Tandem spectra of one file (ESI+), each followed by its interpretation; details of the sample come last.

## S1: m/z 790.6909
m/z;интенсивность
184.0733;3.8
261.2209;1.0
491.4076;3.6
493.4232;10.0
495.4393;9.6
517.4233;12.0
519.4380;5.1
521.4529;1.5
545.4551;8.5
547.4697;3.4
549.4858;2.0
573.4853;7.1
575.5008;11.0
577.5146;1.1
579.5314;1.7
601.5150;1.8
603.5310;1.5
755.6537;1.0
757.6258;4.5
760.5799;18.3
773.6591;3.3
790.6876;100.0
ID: [M+NH4]+ of TG 46:3, C49H88O6 (rule-based lipid annotation). It comes off at 582 s.
Peak assignments: 261.2209: C18H29O+; 491.4076: C31H55O4+; 493.4232: C31H57O4+; 495.4393: C31H59O4+; 517.4233: C33H57O4+; 519.4380: C33H59O4+; 521.4529: C33H61O4+; 545.4551: C35H61O4+; 547.4697: C35H63O4+; 549.4858: C35H65O4+; 573.4853: C37H65O4+; 575.5008: C37H67O4+; 579.5314: C37H71O4+; 601.5150: C39H69O4+; 603.5310: C39H71O4+; 755.6537: C49H87O5+ (H2O + NH3 lost); 790.6876: C49H92NO6+ precursor

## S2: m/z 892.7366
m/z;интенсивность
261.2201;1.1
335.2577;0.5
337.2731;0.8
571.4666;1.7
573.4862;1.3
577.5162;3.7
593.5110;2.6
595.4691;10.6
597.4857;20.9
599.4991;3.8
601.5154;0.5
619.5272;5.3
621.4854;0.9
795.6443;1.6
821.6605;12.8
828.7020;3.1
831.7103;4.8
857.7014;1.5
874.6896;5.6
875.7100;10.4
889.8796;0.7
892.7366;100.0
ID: The ion is C57H98NO6+. Class: Glycerolipids. It comes off at 583 s.
Peak assignments: 261.2201: C18H29O+; 573.4862: C37H65O4+; 577.5162: C37H69O4+; 593.5110: C37H69O5+; 595.4691: C39H63O4+; 597.4857: C39H65O4+; 619.5272: C39H71O5+; 621.4854: C41H65O4+; 795.6443: C51H87O6+ (C6H11N lost); 821.6605: C53H89O6+ (C4H9N lost); 831.7103: C55H93NO4+•; 857.7014: C57H93O5+ (H2O + NH3 lost); 875.7100: C57H95O6+ (NH3 lost); 892.7366: C57H98NO6+ precursor

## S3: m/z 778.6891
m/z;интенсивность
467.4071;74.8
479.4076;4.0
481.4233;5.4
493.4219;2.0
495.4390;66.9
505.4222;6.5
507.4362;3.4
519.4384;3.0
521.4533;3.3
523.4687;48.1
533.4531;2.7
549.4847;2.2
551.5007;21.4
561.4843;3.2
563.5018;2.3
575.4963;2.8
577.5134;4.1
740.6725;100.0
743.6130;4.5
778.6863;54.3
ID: The ion is C48H92NO6+. Class: Glycerolipids. It comes off at 586 s.
Peak assignments: 467.4071: C29H55O4+; 481.4233: C30H57O4+; 495.4390: C31H59O4+; 505.4222: C32H57O4+; 523.4687: C33H63O4+; 551.5007: C35H67O4+; 740.6725: C45H90NO6+ (C3H2 lost); 778.6863: C48H92NO6+ precursor

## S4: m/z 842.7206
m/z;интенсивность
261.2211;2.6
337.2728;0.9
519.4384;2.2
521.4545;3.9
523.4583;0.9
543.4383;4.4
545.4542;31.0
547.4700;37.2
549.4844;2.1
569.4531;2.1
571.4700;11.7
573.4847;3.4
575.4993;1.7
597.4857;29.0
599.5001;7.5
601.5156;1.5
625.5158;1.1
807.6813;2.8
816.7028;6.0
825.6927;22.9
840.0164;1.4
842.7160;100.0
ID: Lipid: TG 50:5 (C53H92O6, [M+NH4]+). Only the total of carbons and double bonds is known. It comes off at 587 s.
Peak assignments: 261.2211: C18H29O+; 519.4384: C33H59O4+; 521.4545: C33H61O4+; 543.4383: C35H59O4+; 545.4542: C35H61O4+; 547.4700: C35H63O4+; 549.4844: C35H65O4+; 569.4531: C37H61O4+; 571.4700: C37H63O4+; 573.4847: C37H65O4+; 597.4857: C39H65O4+; 599.5001: C39H67O4+; 807.6813: C53H91O5+ (H2O + NH3 lost); 816.7028: C51H94NO6+ (C2H2 lost); 825.6927: C53H93O6+ (NH3 lost); 842.7160: C53H96NO6+ precursor

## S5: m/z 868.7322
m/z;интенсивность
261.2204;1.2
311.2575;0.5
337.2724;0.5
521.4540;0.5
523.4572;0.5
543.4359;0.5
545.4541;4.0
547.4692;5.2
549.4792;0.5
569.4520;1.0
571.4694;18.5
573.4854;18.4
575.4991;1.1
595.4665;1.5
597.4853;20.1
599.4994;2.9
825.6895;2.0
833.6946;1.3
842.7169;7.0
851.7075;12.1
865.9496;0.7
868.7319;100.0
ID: triacylglycerol; TG 52:6; C55H94O6; [M+NH4]+. It comes off at 587 s.
Peak assignments: 261.2204: C18H29O+; 545.4541: C35H61O4+; 547.4692: C35H63O4+; 571.4694: C37H63O4+; 573.4854: C37H65O4+; 597.4853: C39H65O4+; 599.4994: C39H67O4+; 851.7075: C55H95O6+ (NH3 lost); 868.7319: C55H98NO6+ precursor

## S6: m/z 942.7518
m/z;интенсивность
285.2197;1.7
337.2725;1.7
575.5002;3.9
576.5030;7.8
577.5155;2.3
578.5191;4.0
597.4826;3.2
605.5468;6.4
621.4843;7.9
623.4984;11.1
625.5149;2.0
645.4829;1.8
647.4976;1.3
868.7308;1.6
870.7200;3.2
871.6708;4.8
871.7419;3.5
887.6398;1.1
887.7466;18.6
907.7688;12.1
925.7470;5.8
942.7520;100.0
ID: The ion is C61H100NO6+. Class: Glycerolipids. It comes off at 588 s.
Peak assignments: 285.2197: C20H29O+; 337.2725: C21H37O3+; 575.5002: C37H67O4+; 576.5030: C36H66NO4+; 577.5155: C37H69O4+; 605.5468: C39H73O4+; 621.4843: C41H65O4+; 625.5149: C41H69O4+; 871.6708: C56H89NO6+•; 871.7419: C58H97NO4+•; 887.7466: C59H99O5+ (C2HNO lost); 925.7470: C61H99NO5+•; 942.7520: C61H100NO6+ precursor

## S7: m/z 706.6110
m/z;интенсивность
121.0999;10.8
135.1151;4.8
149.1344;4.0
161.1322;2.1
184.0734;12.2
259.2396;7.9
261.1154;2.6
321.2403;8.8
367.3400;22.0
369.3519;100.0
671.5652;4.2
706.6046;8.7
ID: [M+NH4]+ of CE 20:4;O, C47H76O3. It comes off at 589 s.
Peak assignments: 321.2403: C20H33O3+; 369.3519: C27H45+

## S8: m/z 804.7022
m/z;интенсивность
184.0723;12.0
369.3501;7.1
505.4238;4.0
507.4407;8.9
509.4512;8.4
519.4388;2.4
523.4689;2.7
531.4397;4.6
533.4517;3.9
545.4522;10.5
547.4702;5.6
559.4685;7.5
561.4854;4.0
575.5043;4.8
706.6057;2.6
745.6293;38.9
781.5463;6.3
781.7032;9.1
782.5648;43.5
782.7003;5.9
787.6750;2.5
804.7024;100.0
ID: Lipid: TG 47:3 (C50H90O6, [M+NH4]+). It comes off at 589 s.
Peak assignments: 369.3501: C27H45+; 505.4238: C32H57O4+; 507.4407: C32H59O4+; 519.4388: C33H59O4+; 523.4689: C33H63O4+; 531.4397: C34H59O4+; 547.4702: C35H63O4+; 559.4685: C36H63O4+; 561.4854: C36H65O4+; 575.5043: C37H67O4+; 745.6293: C47H85O6+ (C3H9N lost); 804.7024: C50H94NO6+ precursor

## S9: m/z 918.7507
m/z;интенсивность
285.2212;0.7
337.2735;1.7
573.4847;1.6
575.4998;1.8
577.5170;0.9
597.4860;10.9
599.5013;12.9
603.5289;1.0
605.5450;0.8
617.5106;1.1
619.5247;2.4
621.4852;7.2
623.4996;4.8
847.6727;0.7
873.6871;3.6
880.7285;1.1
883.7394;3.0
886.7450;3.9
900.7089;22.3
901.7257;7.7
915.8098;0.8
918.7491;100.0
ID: Level 3: TG 56:9 | C59H96O6 | [M+NH4]+. It comes off at 591 s.
Peak assignments: 337.2735: C21H37O3+; 573.4847: C37H65O4+; 575.4998: C37H67O4+; 597.4860: C39H65O4+; 599.5013: C39H67O4+; 617.5106: C39H69O5+; 621.4852: C41H65O4+; 623.4996: C41H67O4+; 883.7394: C59H97NO4+•; 901.7257: C59H97O6+ (NH3 lost); 918.7491: C59H100NO6+ precursor

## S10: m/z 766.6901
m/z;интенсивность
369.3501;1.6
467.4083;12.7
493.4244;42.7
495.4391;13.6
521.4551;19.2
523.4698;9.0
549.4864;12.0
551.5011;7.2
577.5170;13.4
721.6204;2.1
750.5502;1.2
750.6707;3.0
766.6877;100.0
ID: [M+NH4]+ of TG 44:1, C47H88O6 (rule-based lipid annotation). Sum composition; the individual chains are not resolved. It comes off at 592 s.
Peak assignments: 467.4083: C29H55O4+; 493.4244: C31H57O4+; 495.4391: C31H59O4+; 521.4551: C33H61O4+; 523.4698: C33H63O4+; 549.4864: C35H65O4+; 551.5011: C35H67O4+; 577.5170: C37H69O4+; 766.6877: C47H92NO6+ precursor

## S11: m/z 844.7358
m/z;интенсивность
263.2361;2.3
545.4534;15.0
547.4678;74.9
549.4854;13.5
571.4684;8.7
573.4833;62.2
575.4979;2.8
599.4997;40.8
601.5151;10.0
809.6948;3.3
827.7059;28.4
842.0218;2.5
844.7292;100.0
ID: Precursor ion composition C53H98NO6+; no structure assigned. It comes off at 596 s.
Peak assignments: 545.4534: C35H61O4+; 549.4854: C35H65O4+; 571.4684: C37H63O4+; 599.4997: C39H67O4+; 601.5151: C39H69O4+; 844.7292: C53H98NO6+ precursor

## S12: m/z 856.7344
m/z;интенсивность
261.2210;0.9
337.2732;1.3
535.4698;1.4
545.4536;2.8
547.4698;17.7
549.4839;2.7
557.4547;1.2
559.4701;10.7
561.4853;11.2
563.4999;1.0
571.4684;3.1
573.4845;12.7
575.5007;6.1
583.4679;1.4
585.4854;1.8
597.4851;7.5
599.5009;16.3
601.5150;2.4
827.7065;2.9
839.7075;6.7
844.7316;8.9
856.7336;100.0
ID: triacylglycerol; TG 51:5; C54H94O6; [M+NH4]+. It comes off at 597 s.
Peak assignments: 261.2210: C18H29O+; 337.2732: C21H37O3+; 535.4698: C34H63O4+; 545.4536: C35H61O4+; 547.4698: C35H63O4+; 549.4839: C35H65O4+; 557.4547: C36H61O4+; 559.4701: C36H63O4+; 561.4853: C36H65O4+; 563.4999: C36H67O4+; 571.4684: C37H63O4+; 573.4845: C37H65O4+; 575.5007: C37H67O4+; 585.4854: C38H65O4+; 597.4851: C39H65O4+; 599.5009: C39H67O4+; 601.5150: C39H69O4+; 839.7075: C54H95O6+ (NH3 lost); 856.7336: C54H98NO6+ precursor

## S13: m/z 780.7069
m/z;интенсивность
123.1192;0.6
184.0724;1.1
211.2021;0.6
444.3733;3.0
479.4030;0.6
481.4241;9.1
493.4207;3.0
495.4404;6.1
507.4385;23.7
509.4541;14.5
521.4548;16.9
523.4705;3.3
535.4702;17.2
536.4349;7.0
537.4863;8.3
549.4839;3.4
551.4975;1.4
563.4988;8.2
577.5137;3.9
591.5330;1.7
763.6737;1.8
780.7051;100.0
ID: Lipid: TG 45:1 (C48H90O6, [M+NH4]+). It comes off at 599 s.
Peak assignments: 481.4241: C30H57O4+; 495.4404: C31H59O4+; 507.4385: C32H59O4+; 509.4541: C32H61O4+; 521.4548: C33H61O4+; 523.4705: C33H63O4+; 535.4702: C34H63O4+; 537.4863: C34H65O4+; 549.4839: C35H65O4+; 591.5330: C38H71O4+; 780.7051: C48H94NO6+ precursor

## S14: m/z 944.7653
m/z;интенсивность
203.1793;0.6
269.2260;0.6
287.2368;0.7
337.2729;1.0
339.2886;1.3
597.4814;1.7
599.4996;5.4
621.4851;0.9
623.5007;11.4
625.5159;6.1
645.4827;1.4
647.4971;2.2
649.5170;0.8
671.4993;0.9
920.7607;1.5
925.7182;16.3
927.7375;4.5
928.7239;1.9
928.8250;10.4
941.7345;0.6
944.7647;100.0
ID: Level 3: TG 58:10 | C61H98O6 | [M+NH4]+. Only the total of carbons and double bonds is known. It comes off at 601 s.
Peak assignments: 287.2368: C20H31O+; 337.2729: C21H37O3+; 339.2886: C21H39O3+; 599.4996: C39H67O4+; 621.4851: C41H65O4+; 623.5007: C41H67O4+; 625.5159: C41H69O4+; 649.5170: C43H69O4+; 671.4993: C45H67O4+; 927.7375: C61H99O6+ (NH3 lost); 944.7647: C61H102NO6+ precursor

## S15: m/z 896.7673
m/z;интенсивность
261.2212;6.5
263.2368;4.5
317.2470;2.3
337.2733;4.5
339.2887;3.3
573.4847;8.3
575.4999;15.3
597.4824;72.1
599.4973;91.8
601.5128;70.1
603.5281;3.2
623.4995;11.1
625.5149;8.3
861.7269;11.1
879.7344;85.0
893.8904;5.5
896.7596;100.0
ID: The ion is best explained as C57H102NO6+. It comes off at 606 s.
Peak assignments: 261.2212: C18H29O+; 263.2368: C18H31O+; 337.2733: C21H37O3+; 573.4847: C37H65O4+; 575.4999: C37H67O4+; 623.4995: C41H67O4+; 625.5149: C41H69O4+

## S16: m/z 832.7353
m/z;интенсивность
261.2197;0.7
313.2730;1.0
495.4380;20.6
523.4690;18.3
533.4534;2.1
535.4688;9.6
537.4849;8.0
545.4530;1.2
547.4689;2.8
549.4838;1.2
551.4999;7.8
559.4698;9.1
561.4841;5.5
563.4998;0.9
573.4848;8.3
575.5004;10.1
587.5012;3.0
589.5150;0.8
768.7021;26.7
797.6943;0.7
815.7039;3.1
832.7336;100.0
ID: Level 3: TG 49:3 | C52H94O6 | [M+NH4]+. It comes off at 607 s.
Peak assignments: 495.4380: C31H59O4+; 523.4690: C33H63O4+; 533.4534: C34H61O4+; 535.4688: C34H63O4+; 537.4849: C34H65O4+; 545.4530: C35H61O4+; 547.4689: C35H63O4+; 551.4999: C35H67O4+; 559.4698: C36H63O4+; 561.4841: C36H65O4+; 573.4848: C37H65O4+; 575.5004: C37H67O4+; 587.5012: C38H67O4+; 768.7021: C51H92O4+•; 832.7336: C52H98NO6+ precursor

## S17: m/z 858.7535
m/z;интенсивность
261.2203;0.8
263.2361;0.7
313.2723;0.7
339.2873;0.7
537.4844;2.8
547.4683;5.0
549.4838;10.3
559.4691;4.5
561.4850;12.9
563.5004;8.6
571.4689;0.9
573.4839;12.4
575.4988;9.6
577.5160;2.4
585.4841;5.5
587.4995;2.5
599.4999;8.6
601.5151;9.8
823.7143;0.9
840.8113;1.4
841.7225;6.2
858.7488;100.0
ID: triacylglycerol; TG 51:4; C54H96O6; [M+NH4]+. It comes off at 611 s.
Peak assignments: 261.2203: C18H29O+; 263.2361: C18H31O+; 313.2723: C19H37O3+; 339.2873: C21H39O3+; 537.4844: C34H65O4+; 547.4683: C35H63O4+; 559.4691: C36H63O4+; 561.4850: C36H65O4+; 563.5004: C36H67O4+; 571.4689: C37H63O4+; 573.4839: C37H65O4+; 577.5160: C37H69O4+; 585.4841: C38H65O4+; 587.4995: C38H67O4+; 599.4999: C39H67O4+; 601.5151: C39H69O4+; 823.7143: C54H95O5+ (H2O + NH3 lost); 841.7225: C54H97O6+ (NH3 lost); 858.7488: C54H100NO6+ precursor

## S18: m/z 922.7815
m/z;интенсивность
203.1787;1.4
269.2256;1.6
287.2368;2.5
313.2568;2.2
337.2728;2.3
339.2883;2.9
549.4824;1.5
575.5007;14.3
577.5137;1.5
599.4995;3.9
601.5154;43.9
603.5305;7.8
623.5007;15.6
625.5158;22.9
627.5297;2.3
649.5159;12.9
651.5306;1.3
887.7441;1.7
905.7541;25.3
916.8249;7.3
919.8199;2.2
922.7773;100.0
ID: Lipid: TG 56:7 (C59H100O6, [M+NH4]+). It comes off at 613 s.
Peak assignments: 287.2368: C20H31O+; 337.2728: C21H37O3+; 339.2883: C21H39O3+; 575.5007: C37H67O4+; 599.4995: C39H67O4+; 601.5154: C39H69O4+; 603.5305: C39H71O4+; 623.5007: C41H67O4+; 625.5158: C41H69O4+; 649.5159: C43H69O4+; 905.7541: C59H101O6+ (NH3 lost); 922.7773: C59H104NO6+ precursor

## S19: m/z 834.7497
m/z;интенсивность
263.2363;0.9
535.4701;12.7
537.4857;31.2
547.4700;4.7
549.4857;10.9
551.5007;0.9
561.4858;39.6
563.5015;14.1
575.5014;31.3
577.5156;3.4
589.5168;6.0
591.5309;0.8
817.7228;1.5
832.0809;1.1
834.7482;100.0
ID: [M+NH4]+ of TG 49:2, C52H96O6 (rule-based lipid annotation). It comes off at 617 s.
Peak assignments: 535.4701: C34H63O4+; 537.4857: C34H65O4+; 547.4700: C35H63O4+; 549.4857: C35H65O4+; 561.4858: C36H65O4+; 563.5015: C36H67O4+; 575.5014: C37H67O4+; 577.5156: C37H69O4+; 589.5168: C38H69O4+; 834.7482: C52H100NO6+ precursor

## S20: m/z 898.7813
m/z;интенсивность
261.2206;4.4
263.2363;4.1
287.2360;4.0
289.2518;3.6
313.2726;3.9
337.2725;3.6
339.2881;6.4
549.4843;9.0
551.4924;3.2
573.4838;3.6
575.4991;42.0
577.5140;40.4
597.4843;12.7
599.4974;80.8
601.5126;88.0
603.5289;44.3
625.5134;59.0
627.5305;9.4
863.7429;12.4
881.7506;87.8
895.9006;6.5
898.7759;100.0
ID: Precursor ion composition C57H104NO6+; no structure assigned. It comes off at 619 s.
Peak assignments: 261.2206: C18H29O+; 263.2363: C18H31O+; 287.2360: C20H31O+; 289.2518: C20H33O+; 313.2726: C19H37O3+; 337.2725: C21H37O3+; 339.2881: C21H39O3+; 549.4843: C35H65O4+; 573.4838: C37H65O4+; 597.4843: C39H65O4+; 627.5305: C41H71O4+; 863.7429: C57H99O5+ (H2O + NH3 lost); 898.7759: C57H104NO6+ precursor

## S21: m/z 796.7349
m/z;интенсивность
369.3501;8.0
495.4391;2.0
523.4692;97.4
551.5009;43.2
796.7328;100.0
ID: Lipid: TG 46:0 (C49H94O6, [M+NH4]+). It comes off at 622 s.
Peak assignments: 369.3501: C27H45+; 523.4692: C33H63O4+; 551.5009: C35H67O4+; 796.7328: C49H98NO6+ precursor

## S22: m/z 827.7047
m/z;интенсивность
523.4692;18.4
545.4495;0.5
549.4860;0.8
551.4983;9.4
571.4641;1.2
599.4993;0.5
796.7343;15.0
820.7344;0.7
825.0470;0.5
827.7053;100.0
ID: Ion formula probably C51H96NaO6+. It comes off at 622 s.
Peak assignments: 551.4983: C33H68NaO4+; 827.7053: C51H96NaO6+ precursor

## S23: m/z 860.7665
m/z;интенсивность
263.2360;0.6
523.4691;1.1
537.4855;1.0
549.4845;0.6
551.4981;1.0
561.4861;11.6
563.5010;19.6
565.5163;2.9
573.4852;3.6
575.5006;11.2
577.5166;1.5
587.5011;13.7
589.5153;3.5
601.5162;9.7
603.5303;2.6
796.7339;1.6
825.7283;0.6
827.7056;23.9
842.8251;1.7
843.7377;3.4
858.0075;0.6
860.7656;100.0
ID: [M+NH4]+ of TG 51:3, C54H98O6 (rule-based lipid annotation). It comes off at 622 s.
Peak assignments: 523.4691: C33H63O4+; 537.4855: C34H65O4+; 561.4861: C36H65O4+; 563.5010: C36H67O4+; 565.5163: C36H69O4+; 573.4852: C37H65O4+; 575.5006: C37H67O4+; 577.5166: C37H69O4+; 587.5011: C38H67O4+; 589.5153: C38H69O4+; 601.5162: C39H69O4+; 796.7339: C49H98NO6+ (C5H4 lost); 843.7377: C54H99O6+ (NH3 lost); 860.7656: C54H102NO6+ precursor

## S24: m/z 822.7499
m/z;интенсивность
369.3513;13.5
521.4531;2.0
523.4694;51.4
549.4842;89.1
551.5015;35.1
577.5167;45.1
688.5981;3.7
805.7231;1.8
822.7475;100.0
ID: triacylglycerol; TG 48:1; C51H96O6; [M+NH4]+. Only the total of carbons and double bonds is known. It comes off at 624 s.
Peak assignments: 369.3513: C27H45+; 523.4694: C33H63O4+; 549.4842: C35H65O4+; 551.5015: C35H67O4+; 577.5167: C37H69O4+; 822.7475: C51H100NO6+ precursor

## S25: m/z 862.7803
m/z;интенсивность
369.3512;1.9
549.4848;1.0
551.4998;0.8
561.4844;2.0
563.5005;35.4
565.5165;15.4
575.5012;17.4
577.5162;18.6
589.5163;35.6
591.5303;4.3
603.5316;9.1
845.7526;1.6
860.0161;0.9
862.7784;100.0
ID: Level 3: TG 51:2 | C54H100O6 | [M+NH4]+. It comes off at 633 s.
Peak assignments: 369.3512: C27H45+; 561.4844: C36H65O4+; 563.5005: C36H67O4+; 565.5165: C36H69O4+; 575.5012: C37H67O4+; 577.5162: C37H69O4+; 589.5163: C38H69O4+; 603.5316: C39H71O4+; 862.7784: C54H104NO6+ precursor

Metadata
Source: Homo sapiens
Study design: Human plasma lipidomics after dietary interventions: a saturated versus monounsaturated fat diet for 4 weeks, or overfeeding for 2 weeks. Runs are mostly individual plasma samples plus reference pooled samples.
Material: plasma
Title: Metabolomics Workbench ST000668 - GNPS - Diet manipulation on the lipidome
